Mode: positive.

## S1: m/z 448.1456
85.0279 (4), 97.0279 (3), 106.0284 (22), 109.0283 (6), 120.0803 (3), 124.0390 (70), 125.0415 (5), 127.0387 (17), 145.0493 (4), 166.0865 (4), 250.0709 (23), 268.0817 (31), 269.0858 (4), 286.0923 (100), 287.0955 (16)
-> Ion C18H26NO12+, likely [M+H]+ of C18H25NO12; structure open. RT = 0.5 min.
Peak assignments: m/z 286.0923 C12H16NO7+ | m/z 268.0817 C12H14NO6+ | m/z 250.0709 C12H12NO5+ | m/z 145.0493 C6H9O4+ | m/z 127.0387 C6H7O3+ | m/z 124.0390 C6H6NO2+ | m/z 109.0283 C6H5O2+ | m/z 106.0284 C6H4NO+ | m/z 85.0279 C4H5O2+
Ranked candidates for C18H25NO12 [M+H]+: O=C(OCC1OC(OC2(CO)OC(CO)C(O)C2O)C(O)C(O)C1O)c1cccnc1 (in silico): 16% | O=C(OCC1OC(OC2OC(CO)C(O)C(O)C2O)C(O)C(O)C1O)c1cccnc1 (in silico): 5% | not listed: 79%

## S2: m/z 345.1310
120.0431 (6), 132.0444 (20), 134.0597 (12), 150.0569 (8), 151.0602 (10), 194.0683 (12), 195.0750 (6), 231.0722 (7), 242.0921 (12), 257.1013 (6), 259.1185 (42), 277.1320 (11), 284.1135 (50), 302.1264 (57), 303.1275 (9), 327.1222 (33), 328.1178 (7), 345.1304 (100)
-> No confident match or formula. RT = 1.0 min

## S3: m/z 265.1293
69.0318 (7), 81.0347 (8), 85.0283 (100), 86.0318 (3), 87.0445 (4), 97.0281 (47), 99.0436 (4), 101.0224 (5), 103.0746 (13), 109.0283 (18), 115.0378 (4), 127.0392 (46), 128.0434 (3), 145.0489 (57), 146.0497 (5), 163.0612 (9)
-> Ion C11H21O7+, likely [M+H]+ of C11H20O7; structure open. RT = 1.9 min.
Peak assignments: m/z 145.0489 C6H9O4+ | m/z 127.0392 C6H7O3+ | m/z 109.0283 C6H5O2+ | m/z 103.0746 C5H11O2+ | m/z 101.0224 C4H5O3+ | m/z 97.0281 C5H5O2+ | m/z 85.0283 C4H5O2+

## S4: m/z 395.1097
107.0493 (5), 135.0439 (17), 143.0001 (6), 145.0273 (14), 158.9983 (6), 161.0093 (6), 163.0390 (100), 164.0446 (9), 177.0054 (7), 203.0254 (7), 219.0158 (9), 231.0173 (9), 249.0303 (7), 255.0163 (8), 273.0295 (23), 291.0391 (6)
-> Not annotated. RT = 2.2 min

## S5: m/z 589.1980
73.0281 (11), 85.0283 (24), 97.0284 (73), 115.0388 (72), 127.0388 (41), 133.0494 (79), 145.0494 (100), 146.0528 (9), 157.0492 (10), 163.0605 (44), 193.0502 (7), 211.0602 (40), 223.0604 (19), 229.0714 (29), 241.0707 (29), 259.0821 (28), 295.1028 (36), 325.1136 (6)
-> The ion is C22H37O18+. Likely class: Organooxygen compounds. RT = 2.7 min.
Peak assignments: m/z 325.1136 C12H21O10+ | m/z 295.1028 C11H19O9+ | m/z 259.0821 C11H15O7+ | m/z 241.0707 C11H13O6+ | m/z 229.0714 C10H13O6+ | m/z 223.0604 C11H11O5+ | m/z 211.0602 C10H11O5+ | m/z 193.0502 C10H9O4+ | m/z 163.0605 C6H11O5+ | m/z 157.0492 C7H9O4+ | m/z 145.0494 C6H9O4+ | m/z 133.0494 C5H9O4+ | m/z 127.0388 C6H7O3+ | m/z 115.0388 C5H7O3+ | m/z 97.0284 C5H5O2+ | m/z 85.0283 C4H5O2+ | m/z 73.0281 C3H5O2+

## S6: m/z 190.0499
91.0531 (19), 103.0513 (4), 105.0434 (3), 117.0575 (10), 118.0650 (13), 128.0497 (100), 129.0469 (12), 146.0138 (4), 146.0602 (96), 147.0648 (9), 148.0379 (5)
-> The ion is C10H8NO3+. RT = 0.7 min.
Peak assignments: m/z 146.0602 C9H8NO+ | m/z 128.0497 C9H6N+ | m/z 118.0650 C8H8N+
Ranked candidates: 2-hydroxyquinolin-1-ium-1-carboxylic acid, O=C(O)[n+]1c(O)ccc2ccccc21 as [M+H]+: 23% | quinolin-8-yl hydrogen carbonate, O=C(O)Oc1cccc2cccnc12 as [M+H]+: 13% | 1-oxoisoquinoline-2-carboxylic acid, O=C(O)n1ccc2ccccc2c1=O as [M+H]+: 10% | 4-oxoquinoline-1-carboxylic acid, O=C(O)n1ccc(=O)c2ccccc21 as [M+H]+: 7% | not listed: 47%

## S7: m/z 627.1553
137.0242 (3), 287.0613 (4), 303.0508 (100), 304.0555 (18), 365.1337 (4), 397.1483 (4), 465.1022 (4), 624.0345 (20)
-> The ion is C27H31O17+. Likely class: Flavonoids. RT = 3.1 min.
Peak assignments: m/z 465.1022 C21H21O12+ | m/z 303.0508 C15H11O7+
Ranked candidates: Delphinidin 3,5-diglucoside, OCC1OC(Oc2cc3c(OC4OC(CO)C(O)C(O)C4O)cc(O)cc3[o+]c2-c2cc(O)c(O)c(O)c2)C(O)C(O)C1O as [M]+: 18% | q-Gal-glu, O=c1c(OC2OC(CO)C(O)C(O)C2O)c(-c2ccc(O)c(O)c2)oc2cc(OC3OC(CO)C(O)C(O)C3O)cc(O)c12 as [M+H]+: 8% | not listed: 74%

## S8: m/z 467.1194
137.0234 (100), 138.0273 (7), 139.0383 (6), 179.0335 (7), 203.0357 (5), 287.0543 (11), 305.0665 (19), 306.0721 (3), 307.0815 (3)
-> Ion C21H23O12+, likely [M+H]+ of C21H22O12; structure open. Likely class: Flavonoids. RT = 3.1 min.
Peak assignments: m/z 305.0665 C15H13O7+ | m/z 287.0543 C15H11O6+ | m/z 179.0335 C9H7O4+ | m/z 139.0383 C7H7O3+ | m/z 137.0234 C7H5O3+

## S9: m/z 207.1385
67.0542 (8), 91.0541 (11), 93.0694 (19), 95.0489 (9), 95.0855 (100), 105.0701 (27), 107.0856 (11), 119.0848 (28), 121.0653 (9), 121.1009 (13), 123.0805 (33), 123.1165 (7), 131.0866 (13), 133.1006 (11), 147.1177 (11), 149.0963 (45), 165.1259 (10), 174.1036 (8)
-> The ion is C13H19O2+. RT = 3.2 min.
Peak assignments: m/z 149.0963 C10H13O+ | m/z 147.1177 C11H15+ | m/z 133.1006 C10H13+ | m/z 123.1165 C9H15+ | m/z 123.0805 C8H11O+ | m/z 121.1009 C9H13+ | m/z 121.0653 C8H9O+ | m/z 119.0848 C9H11+ | m/z 107.0856 C8H11+ | m/z 105.0701 C8H9+ | m/z 95.0855 C7H11+ | m/z 95.0489 C6H7O+ | m/z 93.0694 C7H9+ | m/z 91.0541 C7H7+ | m/z 67.0542 C5H7+

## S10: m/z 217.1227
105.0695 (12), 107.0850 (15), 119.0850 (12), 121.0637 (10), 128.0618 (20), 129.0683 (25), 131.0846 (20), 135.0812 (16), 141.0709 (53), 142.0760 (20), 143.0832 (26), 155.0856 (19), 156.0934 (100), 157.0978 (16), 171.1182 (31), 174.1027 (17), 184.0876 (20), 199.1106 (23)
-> The ion is C14H17O2+. RT = 3.2 min.
Peak assignments: m/z 184.0876 C13H12O+• | m/z 156.0934 C12H12+• | m/z 155.0856 C12H11+ | m/z 135.0812 C9H11O+ | m/z 131.0846 C10H11+ | m/z 128.0618 C10H8+• | m/z 119.0850 C9H11+ | m/z 107.0850 C8H11+ | m/z 105.0695 C8H9+

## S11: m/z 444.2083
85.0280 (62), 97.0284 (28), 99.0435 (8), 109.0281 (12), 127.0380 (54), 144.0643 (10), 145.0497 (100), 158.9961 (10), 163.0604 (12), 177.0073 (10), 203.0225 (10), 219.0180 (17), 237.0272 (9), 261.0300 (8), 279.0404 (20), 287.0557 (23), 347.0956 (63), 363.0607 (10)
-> Ion C17H34NO12+, likely [M+NH4]+ of C17H30O12; structure open. RT = 1.5 min.
Peak assignments: m/z 163.0604 C6H11O5+ | m/z 145.0497 C6H9O4+ | m/z 127.0380 C6H7O3+ | m/z 109.0281 C6H5O2+ | m/z 99.0435 C5H7O2+ | m/z 97.0284 C5H5O2+ | m/z 85.0280 C4H5O2+

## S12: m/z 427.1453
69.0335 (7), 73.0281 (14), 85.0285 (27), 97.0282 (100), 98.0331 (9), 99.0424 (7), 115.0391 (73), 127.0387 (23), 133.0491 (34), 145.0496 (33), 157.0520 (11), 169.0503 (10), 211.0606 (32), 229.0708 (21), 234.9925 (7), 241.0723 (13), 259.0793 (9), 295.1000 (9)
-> The ion is C16H27O13+. RT = 2.7 min.
Peak assignments: m/z 234.9925 C3H7O12+ | m/z 229.0708 C10H13O6+ | m/z 211.0606 C10H11O5+ | m/z 169.0503 C8H9O4+ | m/z 145.0496 C6H9O4+ | m/z 133.0491 C5H9O4+ | m/z 127.0387 C6H7O3+ | m/z 115.0391 C5H7O3+ | m/z 97.0282 C5H5O2+ | m/z 85.0285 C4H5O2+ | m/z 73.0281 C3H5O2+ | m/z 69.0335 C4H5O+

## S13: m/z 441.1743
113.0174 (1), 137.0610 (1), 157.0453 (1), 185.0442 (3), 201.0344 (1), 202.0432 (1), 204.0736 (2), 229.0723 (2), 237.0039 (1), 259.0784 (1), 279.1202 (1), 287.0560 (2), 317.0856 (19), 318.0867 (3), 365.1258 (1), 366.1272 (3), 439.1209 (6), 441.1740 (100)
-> Ion C19H30NaO10+, likely [M+Na]+ of C19H30O10; structure open. RT = 3.0 min.
Peak assignments: m/z 441.1740 C19H30NaO10+ precursor | m/z 366.1272 C16H23NaO8+• | m/z 279.1202 C13H20NaO5+ | m/z 259.0784 C9H16NaO7+ | m/z 185.0442 C8H9O5+
Ranked candidates for C19H30O10 [M+Na]+: OC1COC(OCC2OC(OC=C3CCC4CC3C4)C(O)C(O)C2O)C(O)C1O: 16% | not listed: 84%

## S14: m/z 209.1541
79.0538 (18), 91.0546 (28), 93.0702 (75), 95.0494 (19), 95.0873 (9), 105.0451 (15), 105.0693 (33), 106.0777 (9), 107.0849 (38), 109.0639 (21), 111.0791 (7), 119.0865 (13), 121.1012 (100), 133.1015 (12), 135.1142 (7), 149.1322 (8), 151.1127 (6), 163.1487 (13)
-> The ion is C13H21O2+. RT = 2.5 min.
Peak assignments: m/z 163.1487 C12H19+ | m/z 151.1127 C10H15O+ | m/z 149.1322 C11H17+ | m/z 133.1015 C10H13+ | m/z 121.1012 C9H13+ | m/z 109.0639 C7H9O+ | m/z 107.0849 C8H11+ | m/z 105.0693 C8H9+ | m/z 95.0494 C6H7O+ | m/z 93.0702 C7H9+ | m/z 91.0546 C7H7+ | m/z 79.0538 C6H7+

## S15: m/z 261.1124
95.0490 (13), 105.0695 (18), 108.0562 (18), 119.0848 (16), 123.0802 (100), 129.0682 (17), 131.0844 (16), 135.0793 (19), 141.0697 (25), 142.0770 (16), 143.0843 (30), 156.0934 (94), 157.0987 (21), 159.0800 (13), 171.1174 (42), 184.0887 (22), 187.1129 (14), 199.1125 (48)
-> The ion is C15H17O4+. RT = 3.2 min.
Peak assignments: m/z 199.1125 C14H15O+ | m/z 184.0887 C13H12O+• | m/z 171.1174 C13H15+ | m/z 159.0800 C11H11O+ | m/z 156.0934 C12H12+• | m/z 142.0770 C11H10+• | m/z 141.0697 C11H9+ | m/z 123.0802 C8H11O+ | m/z 119.0848 C9H11+ | m/z 108.0562 C7H8O+• | m/z 105.0695 C8H9+ | m/z 95.0490 C6H7O+

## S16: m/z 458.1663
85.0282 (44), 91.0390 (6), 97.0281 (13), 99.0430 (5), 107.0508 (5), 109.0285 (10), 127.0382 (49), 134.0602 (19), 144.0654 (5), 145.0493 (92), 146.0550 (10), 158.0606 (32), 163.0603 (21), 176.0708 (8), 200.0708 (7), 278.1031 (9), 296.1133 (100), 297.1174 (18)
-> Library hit: amygdalin; C20H27NO11; [M+H]+; N#CC(OC1OC(COC2OC(CO)C(O)C(O)C2O)C(O)C(O)C1O)c1ccccc1. Stereochemistry is not determined. RT = 2.4 min.
Peak assignments: m/z 296.1133 C14H18NO6+ | m/z 278.1031 C14H16NO5+ | m/z 200.0708 C12H10NO2+ | m/z 176.0708 C10H10NO2+ | m/z 163.0603 C6H11O5+ | m/z 158.0606 C10H8NO+ | m/z 145.0493 C6H9O4+ | m/z 144.0654 C6H10NO3+ | m/z 134.0602 C8H8NO+ | m/z 127.0382 C6H7O3+ | m/z 109.0285 C6H5O2+ | m/z 97.0281 C5H5O2+ | m/z 91.0390 C3H7O3+ | m/z 85.0282 C4H5O2+

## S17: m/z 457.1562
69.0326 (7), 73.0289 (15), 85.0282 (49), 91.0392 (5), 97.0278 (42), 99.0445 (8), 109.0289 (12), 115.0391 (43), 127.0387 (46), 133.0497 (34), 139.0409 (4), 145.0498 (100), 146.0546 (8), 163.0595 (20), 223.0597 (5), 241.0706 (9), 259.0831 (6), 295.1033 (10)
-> The ion is C17H29O14+. RT = 2.7 min.
Peak assignments: m/z 295.1033 C11H19O9+ | m/z 241.0706 C11H13O6+ | m/z 223.0597 C11H11O5+ | m/z 163.0595 C6H11O5+ | m/z 145.0498 C6H9O4+ | m/z 133.0497 C5H9O4+ | m/z 127.0387 C6H7O3+ | m/z 115.0391 C5H7O3+ | m/z 109.0289 C6H5O2+ | m/z 99.0445 C5H7O2+ | m/z 97.0278 C5H5O2+ | m/z 91.0392 C3H7O3+ | m/z 85.0282 C4H5O2+ | m/z 73.0289 C3H5O2+ | m/z 69.0326 C4H5O+

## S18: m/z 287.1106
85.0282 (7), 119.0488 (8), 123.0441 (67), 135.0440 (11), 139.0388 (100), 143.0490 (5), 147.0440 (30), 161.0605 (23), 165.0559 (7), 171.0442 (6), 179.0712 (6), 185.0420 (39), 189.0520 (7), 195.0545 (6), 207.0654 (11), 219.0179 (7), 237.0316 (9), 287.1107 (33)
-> Ion C11H20NaO7+, likely [M+Na]+ of C11H20O7; structure open. This ion alone may not settle the call. RT = 1.8 min.
Peak assignments: m/z 287.1107 C11H20NaO7+ precursor | m/z 185.0420 C6H10NaO5+ | m/z 161.0605 C10H9O2+ | m/z 147.0440 C9H7O2+ | m/z 143.0490 C10H7O+ | m/z 139.0388 C7H7O3+ | m/z 135.0440 C8H7O2+ | m/z 123.0441 C7H7O2+ | m/z 119.0488 C8H7O+ | m/z 85.0282 C4H5O2+

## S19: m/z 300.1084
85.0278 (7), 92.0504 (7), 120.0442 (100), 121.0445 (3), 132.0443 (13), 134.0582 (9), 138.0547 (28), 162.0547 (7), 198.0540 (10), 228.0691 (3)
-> The ion is C13H18NO7+. RT = 1.3 min.
Peak assignments: m/z 198.0540 C12H8NO2+ | m/z 162.0547 C9H8NO2+ | m/z 138.0547 C7H8NO2+ | m/z 132.0443 C8H6NO+ | m/z 120.0442 C7H6NO+ | m/z 92.0504 C6H6N+ | m/z 85.0278 C4H5O2+

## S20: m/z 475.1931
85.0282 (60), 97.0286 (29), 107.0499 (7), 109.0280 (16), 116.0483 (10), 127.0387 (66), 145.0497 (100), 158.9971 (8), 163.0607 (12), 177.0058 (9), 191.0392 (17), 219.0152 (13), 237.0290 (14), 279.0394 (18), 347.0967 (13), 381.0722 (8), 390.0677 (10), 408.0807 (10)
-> Formula C20H27NO11, ion [M+NH4]+. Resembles amygdalin (N#CC(OC1OC(COC2OC(CO)C(O)C(O)C2O)C(O)C(O)C1O)c1ccccc1) but not peak for peak; possibly an isomer. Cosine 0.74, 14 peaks. RT = 2.4 min.
Peak assignments: m/z 163.0607 C6H11O5+ | m/z 145.0497 C6H9O4+ | m/z 127.0387 C6H7O3+ | m/z 109.0280 C6H5O2+ | m/z 107.0499 C7H7O+ | m/z 97.0286 C5H5O2+ | m/z 85.0282 C4H5O2+

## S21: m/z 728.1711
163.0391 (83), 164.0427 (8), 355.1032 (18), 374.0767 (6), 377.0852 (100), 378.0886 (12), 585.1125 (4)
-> No annotation. RT = 2.1 min

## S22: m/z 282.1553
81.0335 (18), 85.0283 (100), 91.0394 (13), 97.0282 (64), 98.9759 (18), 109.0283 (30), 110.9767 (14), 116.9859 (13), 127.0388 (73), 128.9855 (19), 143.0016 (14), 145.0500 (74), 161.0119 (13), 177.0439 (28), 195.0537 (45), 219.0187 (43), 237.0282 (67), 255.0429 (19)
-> Ion C11H24NO7+, likely [M+NH4]+ of C11H20O7; structure open. RT = 1.8 min.
Peak assignments: m/z 145.0500 C6H9O4+ | m/z 127.0388 C6H7O3+ | m/z 109.0283 C6H5O2+ | m/z 97.0282 C5H5O2+ | m/z 91.0394 C3H7O3+ | m/z 85.0283 C4H5O2+ | m/z 81.0335 C5H5O+

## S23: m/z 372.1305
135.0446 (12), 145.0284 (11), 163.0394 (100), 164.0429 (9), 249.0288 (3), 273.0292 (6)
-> Chlorogenic Acid, C16H18O9, [M+NH4]+, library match (level 2). SMILES O=C(C=Cc1ccc(O)c(O)c1)OC1CC(O)(C(=O)O)CC(O)C1O. RT = 2.2 min.
Peak assignments: m/z 163.0394 C9H7O3+ caffeoyl acylium | m/z 145.0284 C9H5O2+ | m/z 135.0446 C8H7O2+

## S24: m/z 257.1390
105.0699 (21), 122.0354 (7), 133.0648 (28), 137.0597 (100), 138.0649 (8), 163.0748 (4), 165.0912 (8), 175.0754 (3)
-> Ion C13H21O5+, likely [M+H]+ of C13H20O5; structure open. RT = 3.0 min.
Peak assignments: m/z 165.0912 C10H13O2+ | m/z 137.0597 C8H9O2+ | m/z 133.0648 C9H9O+ | m/z 105.0699 C8H9+
Ranked candidates for C13H20O5 [M+H]+: 2-[4-(3-Hydroxypropyl)-2-methoxyphenoxy]-1,3-propanediol, COc1cc(CCCO)ccc1OC(CO)CO: 50% | not listed: 50%

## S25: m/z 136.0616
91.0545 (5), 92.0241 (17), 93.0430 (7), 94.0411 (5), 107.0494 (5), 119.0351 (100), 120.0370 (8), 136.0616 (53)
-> The ion is C5H6N5+. Likely class: Imidazopyrimidines. RT = 0.3 min.
Peak assignments: m/z 136.0616 C5H6N5+ precursor | m/z 119.0351 C5H3N4+ | m/z 92.0241 C4H2N3+

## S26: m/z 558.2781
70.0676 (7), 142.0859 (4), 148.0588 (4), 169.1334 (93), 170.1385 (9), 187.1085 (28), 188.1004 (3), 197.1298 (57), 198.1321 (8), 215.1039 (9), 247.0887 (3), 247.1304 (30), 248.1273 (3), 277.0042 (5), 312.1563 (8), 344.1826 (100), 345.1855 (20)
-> Unassigned. RT = 2.4 min

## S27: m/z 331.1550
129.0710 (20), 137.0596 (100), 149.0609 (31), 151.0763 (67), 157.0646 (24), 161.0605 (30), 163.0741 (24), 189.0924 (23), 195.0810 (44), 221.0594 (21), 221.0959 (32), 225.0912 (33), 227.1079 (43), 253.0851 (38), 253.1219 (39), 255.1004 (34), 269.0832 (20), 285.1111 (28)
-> Ion C19H23O5+, likely [M+H]+ of C19H22O5; structure open. RT = 3.4 min.
Peak assignments: m/z 285.1111 C17H17O4+ | m/z 255.1004 C16H15O3+ | m/z 253.1219 C17H17O2+ | m/z 253.0851 C16H13O3+ | m/z 225.0912 C15H13O2+ | m/z 221.0959 C16H13O+ | m/z 195.0810 C14H11O+ | m/z 161.0605 C10H9O2+ | m/z 157.0646 C11H9O+ | m/z 151.0763 C9H11O2+ | m/z 137.0596 C8H9O2+

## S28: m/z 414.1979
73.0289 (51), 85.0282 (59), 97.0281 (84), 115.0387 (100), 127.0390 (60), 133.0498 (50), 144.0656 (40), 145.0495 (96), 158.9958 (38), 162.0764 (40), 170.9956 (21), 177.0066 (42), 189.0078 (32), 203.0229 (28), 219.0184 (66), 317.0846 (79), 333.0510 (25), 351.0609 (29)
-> The ion is C16H32NO11+. RT = 2.7 min.
Peak assignments: m/z 162.0764 C6H12NO4+ | m/z 145.0495 C6H9O4+ | m/z 133.0498 C5H9O4+ | m/z 127.0390 C6H7O3+ | m/z 115.0387 C5H7O3+ | m/z 97.0281 C5H5O2+ | m/z 85.0282 C4H5O2+ | m/z 73.0289 C3H5O2+

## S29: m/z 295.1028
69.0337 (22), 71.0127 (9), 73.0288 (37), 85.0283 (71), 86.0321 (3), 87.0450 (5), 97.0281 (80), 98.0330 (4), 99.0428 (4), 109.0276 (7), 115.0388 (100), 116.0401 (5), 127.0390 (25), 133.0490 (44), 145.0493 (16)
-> The ion is C11H19O9+. RT = 2.7 min.
Peak assignments: m/z 145.0493 C6H9O4+ | m/z 133.0490 C5H9O4+ | m/z 127.0390 C6H7O3+ | m/z 115.0388 C5H7O3+ | m/z 109.0276 C6H5O2+ | m/z 97.0281 C5H5O2+ | m/z 87.0450 C4H7O2+ | m/z 85.0283 C4H5O2+ | m/z 73.0288 C3H5O2+ | m/z 71.0127 C3H3O2+ | m/z 69.0337 C4H5O+

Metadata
Source given for the study: food metagenome
Mass spectrometer: maXis
Method: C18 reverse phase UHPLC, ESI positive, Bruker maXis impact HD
Material: Peach_raw
Setting: solid material, frozen
Food category: food_source_plant
Extract: ethanol-water (19:1)
Title: GFOP - Food - Beverage - Data set 1
